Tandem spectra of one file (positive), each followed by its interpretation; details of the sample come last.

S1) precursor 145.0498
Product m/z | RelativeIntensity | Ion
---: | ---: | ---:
71.050 | 25 | C4H7O+ (loss of C2H2O3)
81.034 | 10 | C5H5O+ (loss of CH2O2 + H2O)
85.029 | 9 | C4H5O2+ (loss of C2H4O2)
97.008 | 6 | 
99.044 | 100 | C5H7O2+ (loss of CH2O2)
100.076 | 4 | 
113.023 | 7 | C5H5O3+ (loss of CH4O)
121.966 | 10 | 
122.019 | 31 | 
127.039 | 22 | C6H7O3+ (loss of H2O)
145.050 | 16 | C6H9O4+ (precursor)
Composition C6H9O4+; not identified further. RT 6.9 min.

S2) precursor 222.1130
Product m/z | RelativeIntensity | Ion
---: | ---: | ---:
91.054 | 41 | C7H7+
107.049 | 7 | C7H7O+
118.041 | 13 | C8H6O+•
119.049 | 71 | C8H7O+
135.044 | 39 | C8H7O2+ (loss of C4H9NO)
163.039 | 17 | C9H7O3+ (loss of C3H9N)
178.123 | 53 | C11H16NO+ (loss of CO2)
222.113 | 100 | C12H16NO3+ (precursor)
Composition C12H16NO3+; not identified further. RT 6.9 min.

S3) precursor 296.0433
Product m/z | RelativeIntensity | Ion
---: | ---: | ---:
101.024 | 22 | C4H5O3+
114.985 | 25 | C4H3O2S+
129.018 | 13 | C5H5O4+
132.011 | 14 | C4H6NO2S+
136.062 | 13 | 
140.017 | 21 | C6H6NOS+
142.980 | 47 | C5H3O3S+
160.991 | 17 | C5H5O4S+
170.027 | 23 | C7H8NO2S+
175.024 | 13 | C6H7O6+
186.023 | 26 | C7H8NO3S+
188.985 | 14 | C6H5O5S+
196.006 | 18 | C8H6NO3S+
206.996 | 95 | C6H7O6S+ (loss of C3H7NO2)
214.017 | 56 | C8H8NO4S+ (loss of CH6O4)
242.012 | 27 | C9H8NO5S+ (loss of 3 H2O)
260.023 | 100 | C9H10NO6S+ (loss of 2 H2O)
296.043 | 31 | C9H14NO8S+ (precursor)
Likely formula C9H13NO8S ([M+H]+, ion C9H14NO8S+). RT 6.9 min.
Ranked candidates for C9H13NO8S [M+H]+: NC(CSC(C(=O)O)C(CC(=O)O)C(=O)O)C(=O)O (in silico) (0.21); other (0.79)

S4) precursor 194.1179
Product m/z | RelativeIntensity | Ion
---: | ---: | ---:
107.049 | 13 | C7H7O+ (loss of C4H9NO)
135.044 | 96 | C8H7O2+ (loss of C3H9N)
194.118 | 100 | C11H16NO2+ (precursor)
Composition C11H16NO2+; not identified further. RT 6.9 min.

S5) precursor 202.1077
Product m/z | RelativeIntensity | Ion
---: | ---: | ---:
72.045 | 10 | C3H6NO+
90.948 | 10 | 
97.028 | 22 | C5H5O2+
114.055 | 9 | C5H8NO2+ (loss of C4H8O2)
116.034 | 16 | C4H6NO3+ (loss of C5H10O)
124.076 | 22 | C7H10NO+ (loss of C2H6O3)
125.023 | 21 | C6H5O3+ (loss of C3H11NO)
125.961 | 10 | 
126.055 | 5 | C6H8NO2+ (loss of C3H8O2)
142.087 | 18 | C7H12NO2+ (loss of C2H4O2)
142.123 | 5 | 
143.035 | 10 | C6H7O4+ (loss of C3H9N)
149.962 | 10 | 
156.066 | 32 | C7H10NO3+ (loss of C2H6O)
156.102 | 5 | C8H14NO2+ (loss of CH2O2)
184.061 | 13 | 
184.097 | 26 | C9H14NO3+ (loss of H2O)
202.108 | 100 | C9H16NO4+ (precursor)
Composition C9H16NO4+; not identified further. RT 6.9 min.

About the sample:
Study organism: Solanum lycopersicum
Mass spectrometer: Q Exactive
Run details: material: soil; extract: methanol-water (1:1); method: Scherzo column, positive ESI, Q Exactive
Title: Tomato Endophyte Positive Mode
